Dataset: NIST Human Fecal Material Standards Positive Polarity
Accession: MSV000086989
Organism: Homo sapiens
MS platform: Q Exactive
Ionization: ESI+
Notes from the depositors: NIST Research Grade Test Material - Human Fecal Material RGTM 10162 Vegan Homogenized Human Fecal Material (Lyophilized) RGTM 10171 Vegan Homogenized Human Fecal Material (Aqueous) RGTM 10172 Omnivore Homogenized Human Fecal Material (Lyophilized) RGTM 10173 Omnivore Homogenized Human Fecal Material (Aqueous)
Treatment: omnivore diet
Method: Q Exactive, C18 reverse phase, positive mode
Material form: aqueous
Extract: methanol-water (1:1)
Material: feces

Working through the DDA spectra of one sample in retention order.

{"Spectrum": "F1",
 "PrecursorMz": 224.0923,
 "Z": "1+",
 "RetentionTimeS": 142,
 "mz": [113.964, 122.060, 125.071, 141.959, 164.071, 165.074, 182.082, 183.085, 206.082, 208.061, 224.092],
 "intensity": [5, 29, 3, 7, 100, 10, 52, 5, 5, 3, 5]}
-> Ion C11H14NO4+, likely [M+H]+ of C11H13NO4; structure open. Confidence 0.97.
Assigned peaks: 122.060 C7H8NO+ | 164.071 C9H10NO2+ | 182.082 C9H12NO3+ | 206.082 C11H12NO3+ | 224.092 C11H14NO4+ precursor
Possible structures for C11H13NO4 [M+H]+ (probability): 3-(3-acetamido-4-hydroxyphenyl)propanoic acid, CC(=O)Nc1cc(CCC(=O)O)ccc1O 13% | other 87%

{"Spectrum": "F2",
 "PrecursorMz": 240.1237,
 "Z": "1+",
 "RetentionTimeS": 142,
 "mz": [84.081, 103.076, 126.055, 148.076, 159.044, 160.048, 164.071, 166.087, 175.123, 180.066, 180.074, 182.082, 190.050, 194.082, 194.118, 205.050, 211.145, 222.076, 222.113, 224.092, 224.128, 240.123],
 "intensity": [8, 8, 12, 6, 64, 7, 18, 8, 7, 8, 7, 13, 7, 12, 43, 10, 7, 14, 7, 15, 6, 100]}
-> Ion C12H18NO4+, likely [M+H]+ of C12H17NO4; structure open. Confidence 0.84.
Assigned peaks: 84.081 C5H10N+ | 103.076 C5H11O2+ | 126.055 C6H8NO2+ | 148.076 C9H10NO+ | 159.044 C10H7O2+ | 164.071 C9H10NO2+ | 166.087 C9H12NO2+ | 180.066 C9H10NO3+ | 182.082 C9H12NO3+ | 194.082 C10H12NO3+ | 194.118 C11H16NO2+ | 222.113 C12H16NO3+ | 224.092 C11H14NO4+ | 240.123 C12H18NO4+ precursor

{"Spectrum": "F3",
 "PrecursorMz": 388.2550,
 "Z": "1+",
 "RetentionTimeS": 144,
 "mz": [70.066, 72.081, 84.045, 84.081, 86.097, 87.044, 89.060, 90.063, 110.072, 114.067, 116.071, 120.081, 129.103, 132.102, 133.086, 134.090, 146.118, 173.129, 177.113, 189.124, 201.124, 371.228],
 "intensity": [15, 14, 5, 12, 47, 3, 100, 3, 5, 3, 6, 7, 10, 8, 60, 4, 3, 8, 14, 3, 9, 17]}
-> Composition C16H38NO9+; not identified further. Likely class: Organooxygen compounds. Confidence 0.99.
Assigned peaks: 89.060 C4H9O2+ | 133.086 C6H13O3+ | 177.113 C8H17O4+ | 371.228 C16H35O9+

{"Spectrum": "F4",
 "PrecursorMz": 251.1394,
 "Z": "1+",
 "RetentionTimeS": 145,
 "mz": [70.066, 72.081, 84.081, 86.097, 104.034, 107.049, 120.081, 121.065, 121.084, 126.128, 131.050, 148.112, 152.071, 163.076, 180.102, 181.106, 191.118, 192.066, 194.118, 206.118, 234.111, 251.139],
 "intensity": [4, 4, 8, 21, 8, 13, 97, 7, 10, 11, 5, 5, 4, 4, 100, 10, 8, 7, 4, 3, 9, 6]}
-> Ion C13H19N2O3+, likely [M+H]+ of C13H18N2O3; structure open. Confidence 0.97.
Assigned peaks: 70.066 C4H8N+ | 72.081 C4H10N+ | 84.081 C5H10N+ | 86.097 C5H12N+ | 104.034 C3H6NO3+ | 107.049 C7H7O+ | 120.081 C8H10N+ | 121.065 C8H9O+ | 126.128 C8H16N+ | 131.050 C9H7O+ | 148.112 C10H14N+ | 180.102 C10H14NO2+ | 191.118 C11H15N2O+ | 192.066 C10H10NO3+ | 194.118 C11H16NO2+ | 251.139 C13H19N2O3+ precursor
Possible structures for C13H18N2O3 [M+H]+ (probability): COC(=O)C(Cc1ccccc1)NC(=O)C(C)N 18% | other 82%

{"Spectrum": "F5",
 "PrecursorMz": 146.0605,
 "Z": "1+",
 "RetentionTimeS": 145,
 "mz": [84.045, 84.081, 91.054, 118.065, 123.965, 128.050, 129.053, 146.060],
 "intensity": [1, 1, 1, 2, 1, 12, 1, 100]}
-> Composition C9H8NO+; not identified further. Confidence 1.00.
Assigned peaks: 91.054 C7H7+ | 118.065 C8H8N+ | 128.050 C9H6N+ | 146.060 C9H8NO+ precursor
